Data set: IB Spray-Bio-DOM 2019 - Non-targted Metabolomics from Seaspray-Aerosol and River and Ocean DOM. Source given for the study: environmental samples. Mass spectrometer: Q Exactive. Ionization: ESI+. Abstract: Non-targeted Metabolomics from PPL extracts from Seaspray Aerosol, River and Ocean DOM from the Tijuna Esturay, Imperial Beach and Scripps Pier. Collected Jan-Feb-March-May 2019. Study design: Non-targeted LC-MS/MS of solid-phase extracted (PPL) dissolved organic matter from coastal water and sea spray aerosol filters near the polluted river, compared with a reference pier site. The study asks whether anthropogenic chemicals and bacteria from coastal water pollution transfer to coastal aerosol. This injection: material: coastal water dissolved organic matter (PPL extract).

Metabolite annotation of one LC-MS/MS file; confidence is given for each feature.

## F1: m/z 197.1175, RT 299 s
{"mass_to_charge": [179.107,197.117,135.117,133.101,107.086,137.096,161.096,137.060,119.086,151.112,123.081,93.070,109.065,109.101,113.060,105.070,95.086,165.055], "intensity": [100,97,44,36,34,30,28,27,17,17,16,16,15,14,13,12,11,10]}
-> Tentative: Loliolide (C11H16O3, [M+H]+), C1(=O)C=C2C(C)(C)CC(O)CC2(C)O1, or a close isomer. Belongs to Organoheterocyclic compounds / Benzofurans.
Annotated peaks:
m/z 93.070 C7H9+
m/z 95.086 C7H11+
m/z 105.070 C8H9+ (C3H8O3 lost)
m/z 107.086 C8H11+ (C3H6O3 lost)
m/z 109.065 C7H9O+ (C4H8O2 lost)
m/z 109.101 C8H13+ (C3H4O3 lost)
m/z 113.060 C6H9O2+ (C5H8O lost)
m/z 119.086 C9H11+ (C2H6O3 lost)
m/z 123.081 C8H11O+ (C3H6O2 lost)
m/z 133.101 C10H13+ (CH2O2 + H2O lost)
m/z 135.117 C10H15+ (CH2O3 lost)
m/z 137.060 C8H9O2+ (C3H8O lost)
m/z 137.096 C9H13O+ (C2H4O2 lost)
m/z 151.112 C10H15O+ (CH2O2 lost)
m/z 161.096 C11H13O+ (2 H2O lost)
m/z 179.107 C11H15O2+ (H2O lost)
m/z 197.117 precursor

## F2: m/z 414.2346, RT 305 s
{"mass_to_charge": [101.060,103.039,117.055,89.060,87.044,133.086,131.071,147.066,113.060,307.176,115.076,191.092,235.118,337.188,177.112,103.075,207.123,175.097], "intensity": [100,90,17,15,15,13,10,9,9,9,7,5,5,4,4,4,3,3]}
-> C17H36NO10+; most likely C17H32O10 as [M+NH4]+. No structure assigned.
Annotated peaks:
m/z 87.044 C4H7O2+
m/z 89.060 C4H9O2+
m/z 101.060 C5H9O2+
m/z 103.039 C4H7O3+
m/z 103.075 C5H11O2+
m/z 113.060 C6H9O2+
m/z 115.076 C6H11O2+
m/z 117.055 C5H9O3+
m/z 131.071 C6H11O3+
m/z 133.086 C6H13O3+
m/z 147.066 C6H11O4+
m/z 177.112 C8H17O4+
m/z 191.092 C8H15O5+
m/z 235.118 C10H19O6+
m/z 307.176 C14H27O7+

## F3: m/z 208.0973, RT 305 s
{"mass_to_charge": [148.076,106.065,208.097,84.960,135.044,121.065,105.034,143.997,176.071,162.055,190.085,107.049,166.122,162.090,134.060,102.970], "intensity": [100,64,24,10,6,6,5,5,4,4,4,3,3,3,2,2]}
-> C11H14NO3+; most likely C11H13NO3 as [M+H]+. No structure assigned.
Annotated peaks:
m/z 105.034 C7H5O+
m/z 106.065 C7H8N+
m/z 121.065 C8H9O+ (C3H5NO2 lost)
m/z 135.044 C8H7O2+ (C3H7NO lost)
m/z 148.076 C9H10NO+ (C2H4O2 lost)
m/z 176.071 C10H10NO2+ (CH4O lost)
m/z 208.097 precursor
Candidates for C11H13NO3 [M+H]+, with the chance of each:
30% 3-(4-acetamidophenyl)propanoic acid, CC(=O)Nc1ccc(CCC(=O)O)cc1
4% methyl 2-(4-acetamidophenyl)acetate, COC(=O)Cc1ccc(NC(C)=O)cc1
66% other

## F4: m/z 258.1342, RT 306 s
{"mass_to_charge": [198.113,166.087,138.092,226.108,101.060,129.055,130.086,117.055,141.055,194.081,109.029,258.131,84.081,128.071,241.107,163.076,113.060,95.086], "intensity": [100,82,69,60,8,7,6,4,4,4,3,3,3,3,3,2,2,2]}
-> The ion is C12H20NO5+.
Annotated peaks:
m/z 101.060 C5H9O2+
m/z 117.055 C5H9O3+
m/z 129.055 C6H9O3+
m/z 130.086 C6H12NO2+
m/z 138.092 C8H12NO+
m/z 141.055 C7H9O3+
m/z 166.087 C9H12NO2+ (C3H8O3 lost)
m/z 198.113 C10H16NO3+ (C2H4O2 lost)
m/z 226.108 C11H16NO4+ (CH4O lost)

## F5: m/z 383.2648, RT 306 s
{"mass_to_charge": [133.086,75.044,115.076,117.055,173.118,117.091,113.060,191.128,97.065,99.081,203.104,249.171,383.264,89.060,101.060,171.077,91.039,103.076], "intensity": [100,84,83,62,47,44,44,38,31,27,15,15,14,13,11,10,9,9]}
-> C18H39O8+; most likely C18H38O8 as [M+H]+. No structure assigned. Class: Organooxygen compounds.
Annotated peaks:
m/z 75.044 C3H7O2+
m/z 89.060 C4H9O2+
m/z 91.039 C3H7O3+
m/z 97.065 C6H9O+
m/z 99.081 C6H11O+
m/z 101.060 C5H9O2+
m/z 103.076 C5H11O2+
m/z 113.060 C6H9O2+
m/z 115.076 C6H11O2+
m/z 117.055 C5H9O3+
m/z 117.091 C6H13O2+
m/z 133.086 C6H13O3+
m/z 173.118 C9H17O3+
m/z 191.128 C9H19O4+
m/z 249.171 C12H25O5+
m/z 383.264 precursor

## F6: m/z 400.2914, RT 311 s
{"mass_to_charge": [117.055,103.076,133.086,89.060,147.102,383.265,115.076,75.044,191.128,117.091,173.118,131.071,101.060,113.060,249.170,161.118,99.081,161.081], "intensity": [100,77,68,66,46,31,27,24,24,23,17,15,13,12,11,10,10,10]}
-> C18H42NO8+; most likely C18H38O8 as [M+NH4]+. No structure assigned.
Annotated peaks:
m/z 75.044 C3H7O2+
m/z 89.060 C4H9O2+
m/z 99.081 C6H11O+
m/z 101.060 C5H9O2+
m/z 103.076 C5H11O2+
m/z 113.060 C6H9O2+
m/z 115.076 C6H11O2+
m/z 117.055 C5H9O3+
m/z 117.091 C6H13O2+
m/z 131.071 C6H11O3+
m/z 133.086 C6H13O3+
m/z 147.102 C7H15O3+
m/z 161.081 C7H13O4+
m/z 161.118 C8H17O3+
m/z 173.118 C9H17O3+
m/z 191.128 C9H19O4+
m/z 383.265 C18H39O8+ (NH3 lost)

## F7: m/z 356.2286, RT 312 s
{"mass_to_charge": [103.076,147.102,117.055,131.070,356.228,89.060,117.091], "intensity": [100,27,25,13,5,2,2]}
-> C15H34NO8+; most likely C15H30O8 as [M+NH4]+. No structure assigned. Class: Carboxylic acids and derivatives.
Annotated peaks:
m/z 103.076 C5H11O2+
m/z 117.055 C5H9O3+
m/z 131.070 C6H11O3+
m/z 147.102 C7H15O3+
m/z 356.228 precursor
Candidates, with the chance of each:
9% COCCOCCOCCOCCOCCOCCC(=O)OC as [M+NH4]+
3% COCCOCCOCCOCCOCCOCCOCCON as [M+H]+
88% other

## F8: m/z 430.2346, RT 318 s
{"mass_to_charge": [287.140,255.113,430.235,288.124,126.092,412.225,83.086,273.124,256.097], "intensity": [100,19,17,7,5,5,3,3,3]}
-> The ion is C23H32N3O5+.
Annotated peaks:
m/z 126.092 C7H12NO+
m/z 255.113 C15H15N2O2+
m/z 287.140 C16H19N2O3+
m/z 288.124 C16H18NO4+
m/z 412.225 C23H30N3O4+ (H2O lost)
m/z 430.235 precursor

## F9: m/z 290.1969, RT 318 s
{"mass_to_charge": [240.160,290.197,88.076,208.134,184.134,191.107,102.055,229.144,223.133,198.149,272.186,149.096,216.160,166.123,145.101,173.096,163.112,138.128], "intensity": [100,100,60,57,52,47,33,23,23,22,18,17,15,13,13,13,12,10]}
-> C14H28NO5+; most likely C14H27NO5 as [M+H]+. No structure assigned.
Annotated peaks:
m/z 88.076 C4H10NO+
m/z 102.055 C4H8NO2+
m/z 138.128 C9H16N+
m/z 145.101 C11H13+
m/z 149.096 C10H13O+
m/z 163.112 C11H15O+
m/z 173.096 C12H13O+
m/z 184.134 C10H18NO2+
m/z 191.107 C12H15O2+ (C2H13NO3 lost)
m/z 198.149 C11H20NO2+ (C3H8O3 lost)
m/z 208.134 C12H18NO2+ (C2H10O3 lost)
m/z 216.160 C11H22NO3+ (C3H6O2 lost)
m/z 223.133 C13H19O3+ (CH9NO2 lost)
m/z 229.144 C12H21O4+ (C2H7NO lost)
m/z 240.160 C13H22NO3+ (CH6O2 lost)
m/z 272.186 C14H26NO4+ (H2O lost)
m/z 290.197 precursor

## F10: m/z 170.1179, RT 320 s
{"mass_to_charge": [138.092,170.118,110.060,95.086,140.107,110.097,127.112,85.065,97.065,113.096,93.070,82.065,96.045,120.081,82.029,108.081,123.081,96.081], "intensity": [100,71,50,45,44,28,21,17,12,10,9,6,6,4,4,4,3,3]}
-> The ion is C9H16NO2+.
Annotated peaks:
m/z 82.065 C5H8N+ (C4H8O2 lost)
m/z 85.065 C5H9O+ (C4H7NO lost)
m/z 93.070 C7H9+ (C2H7NO2 lost)
m/z 95.086 C7H11+ (C2H5NO2 lost)
m/z 96.045 C5H6NO+ (C4H10O lost)
m/z 97.065 C6H9O+ (C3H7NO lost)
m/z 110.060 C6H8NO+ (C3H8O lost)
m/z 110.097 C7H12N+ (C2H4O2 lost)
m/z 113.096 C7H13O+ (C2H3NO lost)
m/z 127.112 C8H15O+ (HNCO lost)
m/z 138.092 C8H12NO+ (CH4O lost)
m/z 140.107 C8H14NO+ (CH2O lost)
m/z 170.118 precursor

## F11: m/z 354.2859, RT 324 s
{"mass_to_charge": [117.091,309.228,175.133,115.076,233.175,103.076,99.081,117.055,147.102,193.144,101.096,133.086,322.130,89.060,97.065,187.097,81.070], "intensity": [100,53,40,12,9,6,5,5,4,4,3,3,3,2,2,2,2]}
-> C17H40NO6+; most likely C17H36O6 as [M+NH4]+. No structure assigned. Class: Organooxygen compounds.
Annotated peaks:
m/z 99.081 C6H11O+
m/z 103.076 C5H11O2+
m/z 115.076 C6H11O2+
m/z 117.055 C5H9O3+
m/z 117.091 C6H13O2+
m/z 175.133 C9H19O3+
m/z 309.228 C15H33O6+ (C2H7N lost)
Candidates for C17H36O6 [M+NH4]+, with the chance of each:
43% CCOCC(C)OCC(C)OCC(C)OCC(C)OCC(C)O
11% CCOC(C)COC(C)COC(C)COC(C)COC(C)CO
3% CCOCCCOCCCOCCCOCCCOCCCO (in silico)
43% other

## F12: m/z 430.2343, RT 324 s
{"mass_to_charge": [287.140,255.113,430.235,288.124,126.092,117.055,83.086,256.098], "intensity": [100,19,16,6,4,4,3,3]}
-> The ion is C23H32N3O5+.
Annotated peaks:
m/z 126.092 C7H12NO+
m/z 255.113 C15H15N2O2+
m/z 287.140 C16H19N2O3+
m/z 288.124 C16H18NO4+
m/z 430.235 precursor

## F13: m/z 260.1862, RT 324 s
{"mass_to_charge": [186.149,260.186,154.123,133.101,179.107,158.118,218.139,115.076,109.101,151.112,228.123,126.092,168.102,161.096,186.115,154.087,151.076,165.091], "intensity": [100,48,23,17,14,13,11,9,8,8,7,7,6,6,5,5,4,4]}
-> The ion is C13H26NO4+.
Annotated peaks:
m/z 109.101 C8H13+
m/z 115.076 C6H11O2+
m/z 126.092 C7H12NO+
m/z 133.101 C10H13+
m/z 151.112 C10H15O+
m/z 154.123 C9H16NO+
m/z 158.118 C8H16NO2+
m/z 161.096 C11H13O+ (C2H13NO3 lost)
m/z 165.091 C10H13O2+ (C3H13NO2 lost)
m/z 179.107 C11H15O2+ (C2H11NO2 lost)
m/z 186.149 C10H20NO2+ (C3H6O2 lost)
m/z 218.139 C10H20NO4+ (C3H6 lost)
m/z 260.186 precursor

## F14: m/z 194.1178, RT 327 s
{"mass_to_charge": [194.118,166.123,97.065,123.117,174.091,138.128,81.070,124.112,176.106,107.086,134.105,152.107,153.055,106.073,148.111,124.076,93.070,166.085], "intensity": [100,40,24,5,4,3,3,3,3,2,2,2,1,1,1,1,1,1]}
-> The ion is C11H16NO2+.
Annotated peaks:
m/z 81.070 C6H9+
m/z 97.065 C6H9O+ (C5H7NO lost)
m/z 107.086 C8H11+ (C3H5NO2 lost)
m/z 123.117 C9H15+ (C2HNO2 lost)
m/z 124.112 C8H14N+ (C3H2O2 lost)
m/z 138.128 C9H16N+ (C2O2 lost)
m/z 166.123 C10H16NO+ (CO lost)
m/z 194.118 precursor

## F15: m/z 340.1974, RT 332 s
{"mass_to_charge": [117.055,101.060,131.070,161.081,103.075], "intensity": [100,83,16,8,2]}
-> C14H30NO8+; most likely C14H26O8 as [M+NH4]+. No structure assigned.
Annotated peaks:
m/z 101.060 C5H9O2+
m/z 117.055 C5H9O3+
m/z 131.070 C6H11O3+
m/z 161.081 C7H13O4+
Candidates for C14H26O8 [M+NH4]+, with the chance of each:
13% COC(=O)COCCOCCOCCOCCOCC(C)=O (in silico)
3% COC(=O)CCOCCOCCOCCOCCC(=O)OC
3% O=CCCOCCOCCOCCOCCOCCC(=O)O
81% other

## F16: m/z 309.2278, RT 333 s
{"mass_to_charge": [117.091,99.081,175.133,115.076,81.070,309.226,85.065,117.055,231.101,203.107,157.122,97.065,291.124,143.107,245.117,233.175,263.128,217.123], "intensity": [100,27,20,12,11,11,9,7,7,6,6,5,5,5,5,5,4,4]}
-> C15H33O6+; most likely C15H32O6 as [M+H]+. No structure assigned.
Annotated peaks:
m/z 81.070 C6H9+
m/z 85.065 C5H9O+
m/z 97.065 C6H9O+
m/z 99.081 C6H11O+
m/z 115.076 C6H11O2+
m/z 117.055 C5H9O3+
m/z 117.091 C6H13O2+
m/z 143.107 C8H15O2+
m/z 157.122 C9H17O2+
m/z 175.133 C9H19O3+
m/z 233.175 C12H25O4+ (C3H8O2 lost)
m/z 309.226 precursor

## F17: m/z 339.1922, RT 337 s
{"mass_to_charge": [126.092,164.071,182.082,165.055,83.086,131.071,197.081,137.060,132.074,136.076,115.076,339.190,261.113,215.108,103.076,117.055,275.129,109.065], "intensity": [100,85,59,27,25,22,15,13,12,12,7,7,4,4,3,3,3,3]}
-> Best formula C17H26N2O5 as [M+H]+; not identified further.
Annotated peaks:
m/z 83.086 C6H11+
m/z 115.076 C6H11O2+
m/z 126.092 C7H12NO+
m/z 131.071 C6H11O3+
m/z 136.076 C8H10NO+
m/z 137.060 C8H9O2+
m/z 164.071 C9H10NO2+
m/z 165.055 C9H9O3+
m/z 182.082 C9H12NO3+
m/z 197.081 C10H13O4+
m/z 261.113 C15H17O4+ (C2H10N2O lost)
m/z 339.190 precursor

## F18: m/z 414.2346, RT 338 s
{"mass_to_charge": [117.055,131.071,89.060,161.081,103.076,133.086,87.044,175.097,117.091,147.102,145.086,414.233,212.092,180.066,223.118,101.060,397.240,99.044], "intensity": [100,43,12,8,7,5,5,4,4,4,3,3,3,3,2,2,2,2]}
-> C17H36NO10+; most likely C17H32O10 as [M+NH4]+. No structure assigned. Class: Carboxylic acids and derivatives.
Annotated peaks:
m/z 87.044 C4H7O2+
m/z 89.060 C4H9O2+
m/z 103.076 C5H11O2+
m/z 117.055 C5H9O3+
m/z 117.091 C6H13O2+
m/z 131.071 C6H11O3+
m/z 133.086 C6H13O3+
m/z 161.081 C7H13O4+
m/z 175.097 C8H15O4+
m/z 414.233 precursor
Candidates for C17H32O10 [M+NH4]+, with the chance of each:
16% CCOC(=O)COCCOCCOCCOCCOCCOCC(=O)OC (in silico)
3% COC(=O)CCOCCOCCOCCOCCOCCOCCC(=O)O
81% other

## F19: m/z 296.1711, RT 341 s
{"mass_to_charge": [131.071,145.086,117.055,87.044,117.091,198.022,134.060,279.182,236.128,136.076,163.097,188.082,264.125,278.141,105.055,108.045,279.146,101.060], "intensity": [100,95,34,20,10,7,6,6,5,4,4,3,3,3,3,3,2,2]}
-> C12H26NO7+; most likely C12H22O7 as [M+NH4]+. No structure assigned.
Annotated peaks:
m/z 87.044 C4H7O2+
m/z 117.055 C5H9O3+
m/z 117.091 C6H13O2+
m/z 131.071 C6H11O3+
m/z 145.086 C7H13O3+

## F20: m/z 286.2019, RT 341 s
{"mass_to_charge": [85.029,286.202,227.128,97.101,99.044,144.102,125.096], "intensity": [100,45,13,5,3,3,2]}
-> The ion is C15H28NO4+. Class: Fatty Acyls.
Annotated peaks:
m/z 85.029 C4H5O2+
m/z 97.101 C7H13+
m/z 227.128 C12H19O4+ (C3H9N lost)
m/z 286.202 precursor

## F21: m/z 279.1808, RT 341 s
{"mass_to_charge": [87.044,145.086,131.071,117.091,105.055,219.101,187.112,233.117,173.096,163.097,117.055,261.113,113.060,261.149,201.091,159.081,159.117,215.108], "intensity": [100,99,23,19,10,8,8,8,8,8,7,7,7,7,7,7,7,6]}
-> C13H27O6+; most likely C13H26O6 as [M+H]+. No structure assigned.
Annotated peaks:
m/z 87.044 C4H7O2+
m/z 105.055 C4H9O3+
m/z 113.060 C6H9O2+
m/z 117.055 C5H9O3+
m/z 117.091 C6H13O2+
m/z 131.071 C6H11O3+
m/z 145.086 C7H13O3+
m/z 159.117 C12H15+
m/z 163.097 C7H15O4+

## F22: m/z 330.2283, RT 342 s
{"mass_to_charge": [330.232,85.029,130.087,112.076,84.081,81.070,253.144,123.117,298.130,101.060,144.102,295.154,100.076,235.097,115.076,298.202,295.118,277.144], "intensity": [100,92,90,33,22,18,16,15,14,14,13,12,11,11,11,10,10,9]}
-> [M+H]+ of CAR 10:1;O, C17H31NO5 (rule-based lipid annotation).
Annotated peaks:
m/z 81.070 C6H9+
m/z 84.081 C5H10N+
m/z 85.029 C4H5O2+
m/z 100.076 C5H10NO+
m/z 101.060 C5H9O2+
m/z 112.076 C6H10NO+
m/z 115.076 C6H11O2+
m/z 123.117 C9H15+
m/z 130.087 C6H12NO2+
m/z 144.102 C7H14NO2+
m/z 253.144 C14H21O4+ (C3H11NO lost)
m/z 298.202 C16H28NO4+ (CH4O lost)

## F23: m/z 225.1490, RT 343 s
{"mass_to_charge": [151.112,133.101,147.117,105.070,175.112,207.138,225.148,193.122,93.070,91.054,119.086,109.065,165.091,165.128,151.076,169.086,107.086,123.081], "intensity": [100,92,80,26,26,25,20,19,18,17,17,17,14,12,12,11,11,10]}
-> C13H21O3+; most likely C13H20O3 as [M+H]+. No structure assigned.
Annotated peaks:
m/z 91.054 C7H7+
m/z 93.070 C7H9+
m/z 105.070 C8H9+
m/z 107.086 C8H11+
m/z 109.065 C7H9O+
m/z 119.086 C9H11+
m/z 123.081 C8H11O+
m/z 133.101 C10H13+ (C3H8O3 lost)
m/z 147.117 C11H15+ (C2H6O3 lost)
m/z 151.076 C9H11O2+ (C4H10O lost)
m/z 151.112 C10H15O+ (C3H6O2 lost)
m/z 165.091 C10H13O2+ (C3H8O lost)
m/z 165.128 C11H17O+ (C2H4O2 lost)
m/z 169.086 C9H13O3+ (C4H8 lost)
m/z 175.112 C12H15O+ (CH6O2 lost)
m/z 193.122 C12H17O2+ (CH4O lost)
m/z 207.138 C13H19O2+ (H2O lost)
m/z 225.148 precursor
Candidates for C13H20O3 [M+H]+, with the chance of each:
22% Methyl jasmonate, CCC=CCC1C(=O)CCC1CC(=O)OC
78% other

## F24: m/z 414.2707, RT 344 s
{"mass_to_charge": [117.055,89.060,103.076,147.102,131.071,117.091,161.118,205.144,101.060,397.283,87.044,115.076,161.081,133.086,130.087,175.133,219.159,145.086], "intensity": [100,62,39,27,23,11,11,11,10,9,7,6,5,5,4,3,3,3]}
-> C18H40NO9+; most likely C18H36O9 as [M+NH4]+. No structure assigned.
Annotated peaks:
m/z 87.044 C4H7O2+
m/z 89.060 C4H9O2+
m/z 101.060 C5H9O2+
m/z 103.076 C5H11O2+
m/z 115.076 C6H11O2+
m/z 117.055 C5H9O3+
m/z 117.091 C6H13O2+
m/z 131.071 C6H11O3+
m/z 133.086 C6H13O3+
m/z 147.102 C7H15O3+
m/z 161.081 C7H13O4+
m/z 161.118 C8H17O3+
m/z 205.144 C10H21O4+
Candidates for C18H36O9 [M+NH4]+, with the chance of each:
19% COC(=O)COCCOCCOCCOCCOCCOCCOC(C)C
8% CCOCCOCCOCCOCCOCCOCCOCCC(=O)OC
73% other

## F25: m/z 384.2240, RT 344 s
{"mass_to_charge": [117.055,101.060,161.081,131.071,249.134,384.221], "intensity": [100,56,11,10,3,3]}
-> C16H34NO9+; most likely C16H30O9 as [M+NH4]+. No structure assigned.
Annotated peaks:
m/z 101.060 C5H9O2+
m/z 117.055 C5H9O3+
m/z 131.071 C6H11O3+
m/z 161.081 C7H13O4+
m/z 384.221 precursor
Candidates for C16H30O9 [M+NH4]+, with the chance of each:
10% CCOC(=O)CCOCCOCCOCCOCCOCC(=O)OC
5% COC(=O)COCCOCCOCCOCCOCCOCC(C)=O (in silico)
85% other

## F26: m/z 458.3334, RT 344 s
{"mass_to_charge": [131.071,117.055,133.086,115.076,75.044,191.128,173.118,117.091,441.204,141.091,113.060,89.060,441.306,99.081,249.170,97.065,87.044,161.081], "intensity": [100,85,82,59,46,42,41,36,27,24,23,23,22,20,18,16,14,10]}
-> C21H48NO9+; most likely C21H44O9 as [M+NH4]+. No structure assigned.
Annotated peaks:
m/z 75.044 C3H7O2+
m/z 87.044 C4H7O2+
m/z 89.060 C4H9O2+
m/z 97.065 C6H9O+
m/z 99.081 C6H11O+
m/z 113.060 C6H9O2+
m/z 115.076 C6H11O2+
m/z 117.055 C5H9O3+
m/z 117.091 C6H13O2+
m/z 131.071 C6H11O3+
m/z 133.086 C6H13O3+
m/z 141.091 C8H13O2+
m/z 161.081 C7H13O4+
m/z 173.118 C9H17O3+
m/z 191.128 C9H19O4+
m/z 249.170 C12H25O5+
m/z 441.306 C21H45O9+ (NH3 lost)

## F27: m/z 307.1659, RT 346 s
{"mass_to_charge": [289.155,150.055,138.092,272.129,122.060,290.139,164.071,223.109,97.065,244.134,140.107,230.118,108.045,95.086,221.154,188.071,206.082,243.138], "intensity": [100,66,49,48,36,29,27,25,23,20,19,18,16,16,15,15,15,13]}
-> The ion is C16H23N2O4+.
Annotated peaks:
m/z 95.086 C7H11+
m/z 97.065 C6H9O+
m/z 108.045 C6H6NO+
m/z 122.060 C7H8NO+
m/z 138.092 C8H12NO+
m/z 140.107 C8H14NO+
m/z 150.055 C8H8NO2+
m/z 164.071 C9H10NO2+
m/z 188.071 C11H10NO2+
m/z 206.082 C11H12NO3+
m/z 221.154 C14H21O2+ (C2H2N2O2 lost)
m/z 223.109 C11H15N2O3+ (C5H8O lost)
m/z 230.118 C14H16NO2+ (C2H7NO2 lost)
m/z 244.134 C15H18NO2+ (CH5NO2 lost)
m/z 272.129 C16H18NO3+ (H2O + NH3 lost)
m/z 289.155 C16H21N2O3+ (H2O lost)
m/z 290.139 C16H20NO4+ (NH3 lost)

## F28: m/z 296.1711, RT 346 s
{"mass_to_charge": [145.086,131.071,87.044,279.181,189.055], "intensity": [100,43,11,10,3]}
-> C12H26NO7+; most likely C12H22O7 as [M+NH4]+. No structure assigned.
Annotated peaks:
m/z 87.044 C4H7O2+
m/z 131.071 C6H11O3+
m/z 145.086 C7H13O3+

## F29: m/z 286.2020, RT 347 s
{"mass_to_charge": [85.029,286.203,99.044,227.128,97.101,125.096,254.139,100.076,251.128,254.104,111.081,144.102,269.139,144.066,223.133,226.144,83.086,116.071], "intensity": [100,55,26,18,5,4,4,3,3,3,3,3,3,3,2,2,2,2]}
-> [M+H]+ of CAR 8:1, C15H27NO4 (rule-based lipid annotation).
Annotated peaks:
m/z 85.029 C4H5O2+
m/z 97.101 C7H13+
m/z 99.044 C5H7O2+
m/z 125.096 C8H13O+
m/z 227.128 C12H19O4+ (C3H9N lost)
m/z 286.203 precursor
